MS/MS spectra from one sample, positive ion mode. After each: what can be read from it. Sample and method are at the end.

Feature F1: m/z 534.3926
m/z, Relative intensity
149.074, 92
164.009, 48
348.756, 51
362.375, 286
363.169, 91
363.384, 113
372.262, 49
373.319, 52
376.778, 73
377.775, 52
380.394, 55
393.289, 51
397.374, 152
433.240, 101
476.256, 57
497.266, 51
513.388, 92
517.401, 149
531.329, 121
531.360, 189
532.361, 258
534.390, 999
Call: No confident match or formula. Retention 10.2 min.

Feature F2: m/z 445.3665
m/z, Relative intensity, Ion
127.013, 59, 
148.970, 59, 
149.096, 147, C10H13O+
165.089, 605, 
173.131, 97, C13H17+
175.072, 59, 
189.092, 95, 
195.068, 73, 
245.150, 60, 
261.181, 64, 
269.204, 57, 
337.111, 60, 
340.274, 62, 
345.232, 90, 
345.276, 62, 
365.319, 60, C27H41+ (C2H8O3 lost)
427.357, 999, C29H47O2+ (H2O lost)
428.360, 164, 
430.456, 118, 
441.949, 62, 
442.819, 99, 
443.320, 183, 
Call: The ion is C29H49O3+. Estimated probability 0.90. Retention 10.1 min.

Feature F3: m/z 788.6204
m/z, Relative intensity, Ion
124.999, 35, 
184.073, 999, C5H15NO4P+
185.077, 69, 
605.554, 74, 
606.561, 45, C42H72NO+ (C2H15O7P lost)
788.617, 221, C44H87NO8P+ (precursor)
Call: Ion C44H87NO8P+, likely [M+H]+ of C44H86NO8P; structure open. Likely class: Glycerophospholipids. Estimated probability 0.96. Retention 11.5 min.

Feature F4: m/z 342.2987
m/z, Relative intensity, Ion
93.068, 62, 
97.102, 64, C7H13+
99.079, 119, 
110.103, 73, 
113.057, 82, 
121.064, 62, C8H9O+
123.109, 64, 
135.115, 57, 
147.117, 251, C11H15+ (C9H25NO3 lost)
153.127, 78, C10H17O+ (C10H23NO2 lost)
161.131, 130, C12H17+ (C8H23NO3 lost)
177.165, 64, 
193.187, 59, 
233.006, 75, 
243.211, 183, C18H27+ (C2H13NO3 lost)
261.197, 87, 
261.252, 89, 
279.233, 688, 
280.229, 181, 
325.273, 999, C20H37O3+ (NH3 lost)
326.271, 117, 
340.279, 103, 
Call: The ion is C20H40NO3+. Estimated probability 0.90. Retention 10.1 min.

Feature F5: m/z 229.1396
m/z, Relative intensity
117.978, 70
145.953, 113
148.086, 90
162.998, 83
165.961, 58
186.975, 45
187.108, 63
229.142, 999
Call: Unassigned. Retention 14.0 min.

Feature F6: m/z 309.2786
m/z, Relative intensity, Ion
81.071, 173, 
83.087, 179, 
95.087, 226, 
97.101, 324, C7H13+
107.086, 95, C8H11+
109.101, 159, C8H13+
111.082, 124, 
111.116, 108, C8H15+ (C12H22O2 lost)
133.101, 198, C10H13+ (C10H24O2 lost)
139.109, 89, 
147.118, 116, 
151.110, 132, 
161.133, 110, C12H17+ (C8H20O2 lost)
171.133, 86, 
179.142, 108, C12H19O+ (C8H18O lost)
179.180, 181, C13H23+ (C7H14O2 lost)
193.154, 92, 
245.227, 832, C18H29+ (C2H8O2 lost)
246.227, 132, 
263.237, 999, C18H31O+ (C2H6O lost)
264.239, 235, 
309.278, 699, C20H37O2+ (precursor)
Call: Ion C20H37O2+, likely [M+H]+ of C20H36O2; structure open. Estimated probability 0.95. Retention 11.7 min.

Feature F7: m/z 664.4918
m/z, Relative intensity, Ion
268.266, 68, 
299.257, 48, C18H35O3+
523.472, 999, C33H63O4+ (C2H8NO4P lost)
524.473, 321, 
525.476, 34, 
661.467, 38, 
661.527, 31, 
662.528, 45, 
664.494, 419, C35H71NO8P+ (precursor)
Call: PE 30:0, C35H70NO8P, [M+H]+; phosphatidylethanolamine by its class-specific fragments. Retention 12.6 min.

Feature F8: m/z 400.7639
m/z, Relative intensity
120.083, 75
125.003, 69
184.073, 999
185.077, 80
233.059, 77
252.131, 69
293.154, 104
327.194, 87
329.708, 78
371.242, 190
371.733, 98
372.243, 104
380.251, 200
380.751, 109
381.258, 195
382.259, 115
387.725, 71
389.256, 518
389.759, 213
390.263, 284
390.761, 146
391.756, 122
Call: Not annotated. Retention 12.5 min.

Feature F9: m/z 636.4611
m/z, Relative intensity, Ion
495.441, 999, C31H59O4+ (C2H8NO4P lost)
496.444, 429, 
497.446, 58, 
633.448, 35, 
633.522, 103, 
634.464, 35, 
634.511, 75, 
636.456, 222, C33H67NO8P+ (precursor)
Call: Level 3: PE 28:0 | C33H66NO8P | [M+H]+. Retention 11.9 min.

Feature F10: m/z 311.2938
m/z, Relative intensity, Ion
81.070, 88, C6H9+
83.086, 163, C6H11+
95.088, 58, 
97.066, 47, 
97.101, 142, C7H13+
121.100, 120, C9H13+ (C11H26O2 lost)
123.116, 66, C9H15+ (C11H24O2 lost)
125.098, 53, 
135.117, 307, C10H15+ (C10H24O2 lost)
143.107, 44, C8H15O2+ (C12H24 lost)
149.135, 103, 
153.123, 50, 
153.165, 83, 
167.143, 116, C11H19O+ (C9H20O lost)
177.160, 76, 
191.181, 62, 
247.241, 435, C18H31+ (C2H8O2 lost)
248.245, 170, 
265.251, 462, C18H33O+ (C2H6O lost)
266.254, 152, 
270.277, 136, 
311.295, 999, C20H39O2+ (precursor)
Call: Ion C20H39O2+, likely [M+H]+ of C20H38O2; structure open. Estimated probability 0.94. Retention 10.3 min.

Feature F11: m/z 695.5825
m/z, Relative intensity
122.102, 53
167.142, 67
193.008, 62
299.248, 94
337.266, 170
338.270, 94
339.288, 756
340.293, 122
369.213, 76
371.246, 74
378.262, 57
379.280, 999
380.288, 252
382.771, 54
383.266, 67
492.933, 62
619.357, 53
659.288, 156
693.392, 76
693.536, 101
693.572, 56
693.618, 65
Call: Unassigned. Retention 10.2 min.

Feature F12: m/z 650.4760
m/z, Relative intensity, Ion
81.070, 40, C6H9+
109.102, 50, C8H13+
137.133, 34, 
254.250, 35, 
285.243, 37, 
509.454, 999, C32H61O4+ (C2H8NO4P lost)
510.458, 238, 
511.469, 85, C32H63O4+ (C2H6NO4P lost)
650.477, 375, C34H69NO8P+ (precursor)
Call: Lipid: PE 29:0 (C34H68NO8P, [M+H]+). Retention 12.3 min.

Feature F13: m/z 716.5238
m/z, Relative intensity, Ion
575.503, 999, C37H67O4+ (C2H8NO4P lost)
576.509, 357, 
577.497, 35, 
713.498, 40, 
713.567, 344, 
714.504, 32, 
714.572, 137, 
716.523, 324, C39H75NO8P+ (precursor)
Call: Level 3: PE 34:2 | C39H74NO8P | [M+H]+. Retention 13.6 min.

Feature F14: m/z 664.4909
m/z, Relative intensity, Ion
268.264, 39, 
523.471, 999, C33H63O4+ (C2H8NO4P lost)
524.472, 296, 
525.477, 66, 
664.490, 340, C35H71NO8P+ (precursor)
Call: [M+H]+ of PE 30:0, C35H70NO8P (rule-based lipid annotation). Sum composition; the individual chains are not resolved. Retention 12.6 min.

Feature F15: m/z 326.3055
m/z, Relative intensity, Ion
97.101, 263, C7H13+
109.101, 193, C8H13+
111.115, 99, 
123.115, 263, 
127.112, 136, C8H15O+ (C12H25NO lost)
133.101, 129, C10H13+ (C10H27NO2 lost)
153.127, 99, C10H17O+ (C10H23NO lost)
157.117, 105, 
165.162, 103, 
189.164, 99, 
210.884, 107, 
220.868, 96, 
243.884, 118, 
245.225, 999, C18H29+ (C2H11NO2 lost)
246.229, 116, 
261.903, 140, 
263.237, 764, C18H31O+ (C2H9NO lost)
263.889, 131, 
264.240, 366, 
279.903, 120, 
309.274, 280, 
310.280, 329, 
Call: The ion is C20H40NO2+. Estimated probability 0.98. Retention 11.7 min.

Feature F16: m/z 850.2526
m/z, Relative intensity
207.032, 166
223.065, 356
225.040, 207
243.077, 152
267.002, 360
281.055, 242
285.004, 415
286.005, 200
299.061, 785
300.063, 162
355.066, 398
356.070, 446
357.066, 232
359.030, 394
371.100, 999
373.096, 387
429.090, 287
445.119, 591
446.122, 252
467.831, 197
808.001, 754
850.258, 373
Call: No annotation. Retention 13.5 min.

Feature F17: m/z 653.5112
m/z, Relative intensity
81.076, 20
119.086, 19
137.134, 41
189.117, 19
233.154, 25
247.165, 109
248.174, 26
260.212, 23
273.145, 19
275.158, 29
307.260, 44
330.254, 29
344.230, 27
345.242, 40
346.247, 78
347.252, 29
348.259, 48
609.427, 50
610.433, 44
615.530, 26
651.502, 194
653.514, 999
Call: Not annotated. Retention 13.8 min.

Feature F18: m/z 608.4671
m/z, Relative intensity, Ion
83.088, 25, 
86.100, 27, 
97.097, 40, 
104.107, 276, C5H14NO+
124.999, 63, C2H6O4P+
125.999, 29, 
133.102, 26, 
184.072, 736, C5H15NO4P+
185.075, 29, 
300.988, 26, 
301.217, 25, 
370.184, 26, 
425.399, 39, C27H53O3+ (C5H14NO4P lost)
465.736, 27, 
590.474, 52, 
591.473, 26, 
605.342, 29, 
605.399, 48, 
606.432, 31, 
606.484, 45, 
606.551, 37, 
608.463, 999, C32H67NO7P+ (precursor)
Call: Lipid: LPC 24:0 (C32H66NO7P, [M+H]+). Branching and the place of the chain on the backbone are not determined. Retention 11.5 min.

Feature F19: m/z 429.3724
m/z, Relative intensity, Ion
109.101, 16, C8H13+
139.080, 13, 
159.121, 16, 
161.093, 12, 
163.108, 35, 
165.090, 241, C10H13O2+
166.094, 22, 
167.069, 10, 
175.112, 16, C12H15O+
177.091, 29, C11H13O2+
189.091, 13, C12H13O2+
191.108, 32, 
199.110, 10, C14H15O+
205.121, 53, C13H17O2+
219.136, 27, 
233.141, 11, 
247.169, 11, C16H23O2+ (C13H26 lost)
275.196, 11, 
303.233, 23, C20H31O2+ (C9H18 lost)
317.243, 13, 
411.361, 17, C29H47O+ (H2O lost)
429.372, 999, C29H49O2+ (precursor)
Call: The ion is C29H49O2+. Estimated probability 0.93. Retention 12.9 min.

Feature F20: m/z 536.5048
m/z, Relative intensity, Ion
250.251, 74, 
262.216, 38, 
262.251, 835, C18H32N+
263.253, 167, 
264.270, 45, 
280.262, 104, C18H34NO+
500.487, 74, 
501.497, 52, 
518.494, 999, C34H64NO2+ (H2O lost)
519.500, 260, 
520.502, 56, 
Call: Ion C34H66NO3+, likely [M+H]+ of C34H65NO3; structure open. Estimated probability 0.99. Retention 13.2 min.

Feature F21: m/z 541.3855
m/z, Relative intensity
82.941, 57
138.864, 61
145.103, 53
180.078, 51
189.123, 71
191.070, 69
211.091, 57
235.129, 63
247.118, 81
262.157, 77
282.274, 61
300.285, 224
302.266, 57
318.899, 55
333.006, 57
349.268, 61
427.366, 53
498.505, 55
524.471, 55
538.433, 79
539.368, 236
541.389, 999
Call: No confident match or formula. Retention 11.0 min.

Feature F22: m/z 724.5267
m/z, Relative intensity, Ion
116.070, 114, C5H10NO2+
151.117, 121, 
162.129, 148, 
203.175, 172, 
220.165, 114, 
269.241, 127, 
279.113, 121, C15H20O3P+
279.267, 251, C19H35O+
330.282, 141, 
361.272, 951, C23H37O3+
362.275, 331, 
364.260, 603, C18H39NO4P+
420.287, 131, C21H43NO5P+
484.288, 138, 
542.504, 327, 
583.510, 541, C39H67O3+ (C2H8NO4P lost)
584.513, 134, 
661.515, 110, 
675.489, 382, 
676.507, 193, C40H71NO5P+ (CH4O2 lost)
721.474, 207, 
724.527, 999, C41H75NO7P+ (precursor)
Call: The ion is C41H75NO7P+. Estimated probability 1.00. Retention 14.2 min.

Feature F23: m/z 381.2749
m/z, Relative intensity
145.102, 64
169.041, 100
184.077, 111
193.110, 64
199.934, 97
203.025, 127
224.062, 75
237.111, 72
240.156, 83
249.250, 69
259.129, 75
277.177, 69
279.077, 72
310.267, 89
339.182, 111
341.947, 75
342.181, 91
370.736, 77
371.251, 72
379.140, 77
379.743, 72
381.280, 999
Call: No annotation. Retention 11.6 min.

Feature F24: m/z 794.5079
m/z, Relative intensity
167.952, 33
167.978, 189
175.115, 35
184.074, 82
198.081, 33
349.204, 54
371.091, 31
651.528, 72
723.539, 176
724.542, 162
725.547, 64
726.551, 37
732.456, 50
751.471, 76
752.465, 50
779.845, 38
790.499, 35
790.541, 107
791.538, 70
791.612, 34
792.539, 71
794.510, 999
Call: No annotation. Retention 14.0 min.

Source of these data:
Sample origin: Mus musculus
MS platform: maXis
Sample metadata: time: 6 months; antibiotics: none; strain: C57Bl/6; treatment: high-fat diet; method: reverse phase C18, ESI positive, maXis Impact HD; material: feces; extract: ethanol-water (9:1); genotype: wild type; health: NASH, obesity
Data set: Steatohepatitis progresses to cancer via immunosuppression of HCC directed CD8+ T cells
